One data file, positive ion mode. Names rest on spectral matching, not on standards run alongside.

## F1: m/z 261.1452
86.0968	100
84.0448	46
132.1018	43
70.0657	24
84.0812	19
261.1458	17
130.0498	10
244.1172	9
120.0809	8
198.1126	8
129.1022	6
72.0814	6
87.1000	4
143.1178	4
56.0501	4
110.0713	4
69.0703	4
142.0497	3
Tentative: gamma-Glutamylleucine (C11H20N2O5, [M+H]+), C(N)(CCC(=O)NC(CC(C)C)C(=O)O)C(=O)O, or a close isomer. Observed at 2.0 min.
Peak assignments: 56.0501 C3H6N+; 84.0448 C4H6NO+ (loss of C7H15NO4); 86.0968 C5H12N+ (loss of C6H9NO5); 130.0498 C5H8NO3+ (loss of C6H13NO2); 132.1018 C6H14NO2+ (loss of C5H7NO3); 142.0497 C6H8NO3+ (loss of C5H13NO2); 198.1126 C10H16NO3+ (loss of CH5NO2); 261.1458 C11H21N2O5+ precursor

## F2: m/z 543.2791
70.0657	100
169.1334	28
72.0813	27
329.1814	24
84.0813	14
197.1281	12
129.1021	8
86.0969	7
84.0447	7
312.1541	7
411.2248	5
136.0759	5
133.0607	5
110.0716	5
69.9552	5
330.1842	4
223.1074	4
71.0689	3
Likely formula C23H38N6O9 ([M+H]+, ion C23H39N6O9+). Class: Polypeptides. Observed at 1.8 min.
Candidates for C23H38N6O9 [M+H]+, with the chance of each: CC(C)C(N)C(=O)NC(CC(=O)O)C(=O)N1CCCC1C(=O)NC(C(=O)NC(CC(N)=O)C(=O)O)C(C)C (in silico) 0.15; not listed 0.85
Peak assignments: 70.0657 C4H8N+; 72.0813 C4H10N+; 84.0447 C4H6NO+; 84.0813 C5H10N+; 86.0969 C5H12N+; 110.0716 C5H8N3+; 129.1021 C6H13N2O+; 133.0607 C4H9N2O3+; 136.0759 C8H10NO+; 169.1334 C9H17N2O+; 197.1281 C10H17N2O2+; 223.1074 C11H15N2O3+; 411.2248 C19H31N4O6+ (loss of C4H8N2O3)

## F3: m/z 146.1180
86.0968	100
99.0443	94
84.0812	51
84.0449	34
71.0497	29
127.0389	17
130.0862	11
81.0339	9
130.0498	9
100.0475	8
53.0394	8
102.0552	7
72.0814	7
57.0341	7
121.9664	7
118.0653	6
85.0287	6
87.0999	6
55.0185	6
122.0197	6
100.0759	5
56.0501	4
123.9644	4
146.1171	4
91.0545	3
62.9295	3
Composition C7H16NO2+; not identified further. Observed at 1.6 min.
Peak assignments: 53.0394 C4H5+ (loss of C3H11NO2); 55.0185 C3H3O+ (loss of C4H13NO); 56.0501 C3H6N+ (loss of C4H10O2); 57.0341 C3H5O+ (loss of C4H11NO); 71.0497 C4H7O+ (loss of C3H9NO); 72.0814 C4H10N+ (loss of C3H6O2); 84.0449 C4H6NO+ (loss of C3H10O); 84.0812 C5H10N+ (loss of C2H6O2); 86.0968 C5H12N+ (loss of C2H4O2); 100.0759 C5H10NO+ (loss of C2H6O); 102.0552 C4H8NO2+ (loss of C3H8); 130.0862 C6H12NO2+ (loss of CH4); 146.1171 C7H16NO2+ precursor

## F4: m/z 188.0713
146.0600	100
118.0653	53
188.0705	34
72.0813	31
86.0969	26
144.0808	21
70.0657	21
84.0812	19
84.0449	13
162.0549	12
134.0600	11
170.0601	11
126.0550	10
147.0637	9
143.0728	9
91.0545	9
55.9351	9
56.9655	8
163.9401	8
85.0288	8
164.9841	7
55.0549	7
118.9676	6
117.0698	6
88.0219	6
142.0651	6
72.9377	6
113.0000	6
Composition C11H10NO2+; not identified further. Observed at 1.6 min.
Peak assignments: 84.0449 C4H6NO+ (loss of C7H4O); 85.0288 C4H5O2+ (loss of C7H5N); 91.0545 C7H7+ (loss of C4H3NO2); 117.0698 C9H9+ (loss of C2HNO2); 118.0653 C8H8N+ (loss of C3H2O2); 134.0600 C8H8NO+ (loss of C3H2O); 142.0651 C10H8N+ (loss of CH2O2); 144.0808 C10H10N+ (loss of CO2); 146.0600 C9H8NO+ (loss of C2H2O); 162.0549 C9H8NO2+ (loss of C2H2); 170.0601 C11H8NO+ (loss of H2O); 188.0705 C11H10NO2+ precursor

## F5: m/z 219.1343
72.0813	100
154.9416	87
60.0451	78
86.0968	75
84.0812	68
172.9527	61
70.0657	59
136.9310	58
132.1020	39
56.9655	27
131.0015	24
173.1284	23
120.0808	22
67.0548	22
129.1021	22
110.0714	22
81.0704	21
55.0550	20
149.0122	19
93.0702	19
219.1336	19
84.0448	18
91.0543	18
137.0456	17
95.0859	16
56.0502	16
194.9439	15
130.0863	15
Likely formula C9H18N2O4 ([M+H]+, ion C9H19N2O4+). Observed at 1.6 min.
Peak assignments: 55.0550 C4H7+ (loss of C5H12N2O4); 56.0502 C3H6N+ (loss of C6H13NO4); 60.0451 C2H6NO+ (loss of C7H13NO3); 67.0548 C5H7+ (loss of C4H12N2O4); 70.0657 C4H8N+ (loss of C5H11NO4); 72.0813 C4H10N+ (loss of C5H9NO4); 81.0704 C6H9+ (loss of C3H10N2O4); 84.0448 C4H6NO+ (loss of C5H13NO3); 84.0812 C5H10N+ (loss of C4H9NO4); 86.0968 C5H12N+ (loss of C4H7NO4); 91.0543 C7H7+ (loss of C2H12N2O4); 93.0702 C7H9+ (loss of C2H10N2O4); 95.0859 C7H11+ (loss of C2H8N2O4); 120.0808 C8H10N+ (loss of CH9NO4); 129.1021 C6H13N2O+ (loss of C3H6O3); 130.0863 C6H12NO2+ (loss of C3H7NO2); 132.1020 C6H14NO2+ (loss of C3H5NO2); 173.1284 C8H17N2O2+ (loss of CH2O2); 219.1336 C9H19N2O4+ precursor

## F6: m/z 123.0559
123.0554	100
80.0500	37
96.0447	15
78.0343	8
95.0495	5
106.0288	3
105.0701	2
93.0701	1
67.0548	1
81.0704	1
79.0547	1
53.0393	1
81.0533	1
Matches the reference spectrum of Nicotinamide. Formula C6H6N2O, ion [M+H]+, structure NC(=O)c1cccnc1. Ambiguous: Isonicotinamide (NC(=O)c1ccncc1) fits too. Observed at 1.9 min.
Peak assignments: 53.0393 C4H5+ (loss of C2H2N2O); 78.0343 C5H4N+ (loss of CH3NO); 80.0500 C5H6N+ (loss of HNCO); 96.0447 C5H6NO+ (loss of HCN); 106.0288 C6H4NO+ (loss of NH3); 123.0554 C6H7N2O+ precursor

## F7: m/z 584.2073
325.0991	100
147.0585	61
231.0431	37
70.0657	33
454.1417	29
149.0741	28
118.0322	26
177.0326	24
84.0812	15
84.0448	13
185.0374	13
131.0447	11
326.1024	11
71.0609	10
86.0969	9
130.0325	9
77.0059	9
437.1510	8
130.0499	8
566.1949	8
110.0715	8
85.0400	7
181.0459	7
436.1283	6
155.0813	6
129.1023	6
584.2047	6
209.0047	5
Likely formula C21H37N5O10S2 ([M+H]+, ion C21H38N5O10S2+). Observed at 1.7 min.
Candidates for C21H37N5O10S2 [M+H]+, with the chance of each: CC(C)(CO)C(O)C(=O)NCCC(=O)NCCSSCC(NC(=O)CCC(N)C(=O)O)C(=O)NCC(=O)O (in silico) 0.23; not listed 0.77
Peak assignments: 70.0657 C4H8N+; 71.0609 C3H7N2+; 77.0059 C2H5OS+; 84.0448 C4H6NO+; 84.0812 C5H10N+; 85.0400 C3H5N2O+; 86.0969 C5H12N+; 110.0715 C5H8N3+; 118.0322 C4H8NOS+; 129.1023 C6H13N2O+; 130.0325 C5H8NOS+; 130.0499 C5H8NO3+; 131.0447 C4H7N2O3+; 147.0585 C5H11N2OS+; 149.0741 C5H13N2OS+; 155.0813 C7H11N2O2+; 566.1949 C21H36N5O9S2+ (loss of H2O); 584.2047 C21H38N5O10S2+ precursor

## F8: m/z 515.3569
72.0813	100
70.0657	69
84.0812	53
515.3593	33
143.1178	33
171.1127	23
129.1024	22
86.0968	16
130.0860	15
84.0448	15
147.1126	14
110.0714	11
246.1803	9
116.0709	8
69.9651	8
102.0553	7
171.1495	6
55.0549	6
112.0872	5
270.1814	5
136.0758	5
Composition C24H47N6O6+; not identified further. Observed at 1.7 min.
Peak assignments: 55.0549 C4H7+; 70.0657 C4H8N+; 72.0813 C4H10N+; 84.0448 C4H6NO+; 84.0812 C5H10N+; 86.0968 C5H12N+; 102.0553 C4H8NO2+; 110.0714 C5H8N3+; 112.0872 C5H10N3+; 116.0709 C5H10NO2+; 129.1024 C6H13N2O+; 130.0860 C6H12NO2+; 136.0758 C8H10NO+; 143.1178 C7H15N2O+; 147.1126 C6H15N2O2+; 171.1127 C8H15N2O2+; 171.1495 C9H19N2O+; 270.1814 C13H24N3O3+; 515.3593 C24H47N6O6+ precursor

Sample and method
Source: Mus musculus
Acquired on: Q Exactive Plus
Preparation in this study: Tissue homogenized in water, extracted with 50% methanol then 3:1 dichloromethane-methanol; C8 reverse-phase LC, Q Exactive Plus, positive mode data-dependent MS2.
Intestine segment position: A
Health: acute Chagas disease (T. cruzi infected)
Treatment: benznidazole
Time: 10 days of treatment
Material: large intestine tissue
Project: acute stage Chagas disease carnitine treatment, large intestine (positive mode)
